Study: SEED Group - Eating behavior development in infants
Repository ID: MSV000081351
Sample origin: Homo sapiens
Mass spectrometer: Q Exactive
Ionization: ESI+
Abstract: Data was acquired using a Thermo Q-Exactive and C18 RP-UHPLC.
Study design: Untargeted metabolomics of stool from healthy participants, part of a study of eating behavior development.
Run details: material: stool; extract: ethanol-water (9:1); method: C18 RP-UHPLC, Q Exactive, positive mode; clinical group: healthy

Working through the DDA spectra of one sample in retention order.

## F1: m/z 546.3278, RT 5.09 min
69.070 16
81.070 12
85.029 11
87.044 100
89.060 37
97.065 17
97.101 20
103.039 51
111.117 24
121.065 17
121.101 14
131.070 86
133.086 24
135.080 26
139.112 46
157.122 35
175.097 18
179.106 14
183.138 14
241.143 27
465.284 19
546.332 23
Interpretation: Ion C27H48NO10+, likely [M+NH4]+ of C27H44O10; structure open.
Peaks: 69.070 C5H9+; 81.070 C6H9+; 85.029 C4H5O2+; 87.044 C4H7O2+; 89.060 C4H9O2+; 97.065 C6H9O+; 97.101 C7H13+; 103.039 C4H7O3+; 111.117 C8H15+; 121.065 C8H9O+; 121.101 C9H13+; 131.070 C6H11O3+; 135.080 C9H11O+; 139.112 C9H15O+; 157.122 C9H17O2+; 175.097 C8H15O4+; 179.106 C11H15O2+; 183.138 C11H19O2+; 241.143 C13H21O4+; 465.284 C26H41O7+ (CH7NO3 lost); 546.332 C27H48NO10+ (precursor)

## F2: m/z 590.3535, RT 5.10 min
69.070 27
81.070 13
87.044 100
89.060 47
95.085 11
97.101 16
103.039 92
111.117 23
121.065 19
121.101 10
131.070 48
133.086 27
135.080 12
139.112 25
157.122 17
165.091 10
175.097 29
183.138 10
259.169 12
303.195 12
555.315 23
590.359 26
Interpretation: Ion C29H52NO11+, likely [M+NH4]+ of C29H48O11; structure open.
Peaks: 69.070 C5H9+; 81.070 C6H9+; 87.044 C4H7O2+; 89.060 C4H9O2+; 95.085 C7H11+; 97.101 C7H13+; 103.039 C4H7O3+; 111.117 C8H15+; 121.065 C8H9O+; 121.101 C9H13+; 131.070 C6H11O3+; 135.080 C9H11O+; 139.112 C9H15O+; 157.122 C9H17O2+; 165.091 C10H13O2+; 175.097 C8H15O4+; 183.138 C11H19O2+; 259.169 C17H23O2+; 303.195 C19H27O3+; 555.315 C29H47O10+ (H2O + NH3 lost); 590.359 C29H52NO11+ (precursor)

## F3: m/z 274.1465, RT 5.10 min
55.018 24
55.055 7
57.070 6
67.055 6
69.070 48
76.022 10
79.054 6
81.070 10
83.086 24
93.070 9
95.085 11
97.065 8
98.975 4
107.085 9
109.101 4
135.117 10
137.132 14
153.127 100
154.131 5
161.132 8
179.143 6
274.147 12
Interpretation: Ion C13H24NO3S+, likely [M+H]+ of C13H23NO3S; structure open. Likely class: Carboxylic acids and derivatives.
Peaks: 55.018 C3H3O+; 55.055 C4H7+; 57.070 C4H9+; 67.055 C5H7+; 69.070 C5H9+; 76.022 C2H6NS+ (C11H18O3 lost); 79.054 C6H7+ (C7H17NO3S lost); 81.070 C6H9+ (C7H15NO3S lost); 83.086 C6H11+ (C7H13NO3S lost); 93.070 C7H9+ (C6H15NO3S lost); 95.085 C7H11+ (C6H13NO3S lost); 97.065 C6H9O+ (C7H15NO2S lost); 107.085 C8H11+ (C5H13NO3S lost); 135.117 C10H15+ (C3H9NO3S lost); 137.132 C10H17+ (C3H7NO3S lost); 153.127 C10H17O+ (C3H7NO2S lost); 161.132 C12H17+ (CH7NO3S lost); 179.143 C12H19O+ (CH5NO2S lost); 274.147 C13H24NO3S+ (precursor)

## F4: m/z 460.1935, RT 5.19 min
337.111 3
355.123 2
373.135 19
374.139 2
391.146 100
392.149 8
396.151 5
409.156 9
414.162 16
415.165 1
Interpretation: Unknown.

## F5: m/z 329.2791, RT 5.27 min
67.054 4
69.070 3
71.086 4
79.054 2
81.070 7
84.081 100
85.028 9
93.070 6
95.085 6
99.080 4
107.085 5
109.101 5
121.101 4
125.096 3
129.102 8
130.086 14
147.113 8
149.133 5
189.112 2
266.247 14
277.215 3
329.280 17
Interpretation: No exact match. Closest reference: FA 18:4 amide of lysine ([M+H]+ 405.3112), shifted by -76.0313 (-C6H4). 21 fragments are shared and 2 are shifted. Ion C18H37N2O3+, neutral C18H36N2O3. The link is tentative.
Peaks: 67.054 C5H7+; 69.070 C5H9+; 71.086 C5H11+; 79.054 C6H7+; 81.070 C6H9+; 84.081 C5H10N+; 93.070 C7H9+; 95.085 C7H11+; 107.085 C8H11+; 109.101 C8H13+; 121.101 C9H13+; 129.102 C6H13N2O+; 130.086 C6H12NO2+ (C12H25NO lost); 147.113 C6H15N2O2+ (C12H22O lost); 149.133 C11H17+ (C7H20N2O3 lost); 266.247 C17H32NO+ (CH5NO2 lost); 329.280 C18H37N2O3+ (precursor)

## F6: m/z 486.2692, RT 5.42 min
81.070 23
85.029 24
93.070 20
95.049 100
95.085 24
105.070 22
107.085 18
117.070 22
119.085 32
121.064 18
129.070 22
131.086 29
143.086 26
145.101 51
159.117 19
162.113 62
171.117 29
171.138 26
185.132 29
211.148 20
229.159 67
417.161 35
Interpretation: The ion is C24H40NO9+.
Peaks: 81.070 C6H9+; 85.029 C4H5O2+; 93.070 C7H9+; 95.049 C6H7O+; 95.085 C7H11+; 105.070 C8H9+; 107.085 C8H11+; 117.070 C9H9+; 119.085 C9H11+; 121.064 C8H9O+; 129.070 C10H9+; 131.086 C10H11+; 143.086 C11H11+; 145.101 C11H13+; 159.117 C12H15+; 162.113 C7H16NO3+; 171.117 C13H15+; 171.138 C10H19O2+; 185.132 C14H17+; 211.148 C16H19+; 229.159 C16H21O+

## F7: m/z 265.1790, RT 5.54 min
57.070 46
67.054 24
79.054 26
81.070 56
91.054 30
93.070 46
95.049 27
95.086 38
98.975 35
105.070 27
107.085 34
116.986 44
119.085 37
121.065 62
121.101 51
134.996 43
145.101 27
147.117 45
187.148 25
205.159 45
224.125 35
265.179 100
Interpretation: The ion is C16H25O3+.
Peaks: 57.070 C4H9+; 67.054 C5H7+ (C11H18O3 lost); 79.054 C6H7+ (C10H18O3 lost); 81.070 C6H9+ (C10H16O3 lost); 91.054 C7H7+ (C9H18O3 lost); 93.070 C7H9+ (C9H16O3 lost); 95.049 C6H7O+ (C10H18O2 lost); 95.086 C7H11+ (C9H14O3 lost); 105.070 C8H9+ (C8H16O3 lost); 107.085 C8H11+ (C8H14O3 lost); 119.085 C9H11+ (C7H14O3 lost); 121.065 C8H9O+ (C8H16O2 lost); 121.101 C9H13+ (C7H12O3 lost); 145.101 C11H13+ (C5H12O3 lost); 147.117 C11H15+ (C5H10O3 lost); 187.148 C14H19+ (C2H6O3 lost); 205.159 C14H21O+ (C2H4O2 lost); 265.179 C16H25O3+ (precursor)

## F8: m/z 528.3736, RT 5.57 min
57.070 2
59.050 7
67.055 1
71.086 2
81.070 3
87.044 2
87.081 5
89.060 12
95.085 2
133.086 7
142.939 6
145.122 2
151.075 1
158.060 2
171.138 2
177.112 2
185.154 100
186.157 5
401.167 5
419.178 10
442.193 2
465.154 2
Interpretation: Ion C25H54NO10+, likely [M+NH4]+ of C25H50O10; structure open.
Peaks: 59.050 C3H7O+; 87.081 C5H11O+; 89.060 C4H9O2+; 185.154 C11H21O2+
Possible structures for C25H50O10 [M+NH4]+ (probability): CCCCCCCCC(=O)OCCOCCOCCOCCOCCOCCOCCOCCO, p=0.44; other, p=0.56

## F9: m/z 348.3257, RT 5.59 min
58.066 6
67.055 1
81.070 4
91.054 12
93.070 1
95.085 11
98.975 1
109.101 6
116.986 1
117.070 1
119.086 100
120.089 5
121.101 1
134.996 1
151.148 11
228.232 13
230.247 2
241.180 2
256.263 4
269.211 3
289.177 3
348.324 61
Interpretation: The ion is C23H42NO+.
Peaks: 58.066 C3H8N+; 81.070 C6H9+; 91.054 C7H7+; 95.085 C7H11+; 109.101 C8H13+; 119.086 C9H11+; 151.148 C11H19+ (C12H23NO lost); 228.232 C14H30NO+ (C9H12 lost); 256.263 C16H34NO+ (C7H8 lost); 348.324 C23H42NO+ (precursor)

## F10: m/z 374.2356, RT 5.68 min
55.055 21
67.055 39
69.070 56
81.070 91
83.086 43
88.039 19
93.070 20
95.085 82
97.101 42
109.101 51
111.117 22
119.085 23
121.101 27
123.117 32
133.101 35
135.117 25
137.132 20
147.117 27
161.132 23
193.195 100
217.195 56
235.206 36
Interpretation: Ion C19H36NO4S+, likely [M+H]+ of C19H35NO4S; structure open.
Peaks: 55.055 C4H7+; 67.055 C5H7+; 69.070 C5H9+; 81.070 C6H9+; 83.086 C6H11+; 88.039 C3H6NO2+; 93.070 C7H9+; 95.085 C7H11+; 97.101 C7H13+; 109.101 C8H13+; 111.117 C8H15+; 119.085 C9H11+; 121.101 C9H13+; 123.117 C9H15+; 135.117 C10H15+; 137.132 C10H17+; 147.117 C11H15+; 161.132 C12H17+; 193.195 C14H25+ (C5H11NO4S lost); 217.195 C16H25+ (C3H11NO4S lost); 235.206 C16H27O+ (C3H9NO3S lost)
Possible structures for C19H35NO4S [M+H]+ (probability): CCCCCCC=CCCCCCC(CC(=O)O)SCC(N)C(=O)O (in silico), p=0.10; other, p=0.90

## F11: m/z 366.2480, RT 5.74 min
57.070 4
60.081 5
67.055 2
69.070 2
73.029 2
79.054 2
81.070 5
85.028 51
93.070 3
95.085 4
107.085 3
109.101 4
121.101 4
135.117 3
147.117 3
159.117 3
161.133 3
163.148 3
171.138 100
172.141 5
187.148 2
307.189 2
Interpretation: The ion is C17H36NO7+. This ion alone may not settle the call.
Peaks: 60.081 C3H10N+; 81.070 C6H9+; 85.028 C4H5O2+; 95.085 C7H11+; 121.101 C9H13+; 171.138 C10H19O2+ (C7H17NO5 lost)

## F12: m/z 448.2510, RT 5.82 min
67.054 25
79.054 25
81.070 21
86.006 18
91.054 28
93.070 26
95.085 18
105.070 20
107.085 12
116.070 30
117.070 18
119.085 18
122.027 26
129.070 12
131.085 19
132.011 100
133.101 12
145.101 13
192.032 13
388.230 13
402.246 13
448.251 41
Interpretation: Formula C25H37NO4S ([M+H]+), rings plus double bonds: 8. No structure assigned.
Peaks: 67.054 C5H7+; 79.054 C6H7+; 81.070 C6H9+; 86.006 C3H4NS+; 91.054 C7H7+; 93.070 C7H9+; 95.085 C7H11+; 105.070 C8H9+; 107.085 C8H11+; 116.070 C5H10NO2+; 117.070 C9H9+; 119.085 C9H11+; 122.027 C3H8NO2S+; 129.070 C10H9+; 131.085 C10H11+; 132.011 C4H6NO2S+; 145.101 C11H13+; 192.032 C6H10NO4S+; 388.230 C23H34NO2S+ (C2H4O2 lost); 402.246 C24H36NO2S+ (CH2O2 lost); 448.251 C25H38NO4S+ (precursor)
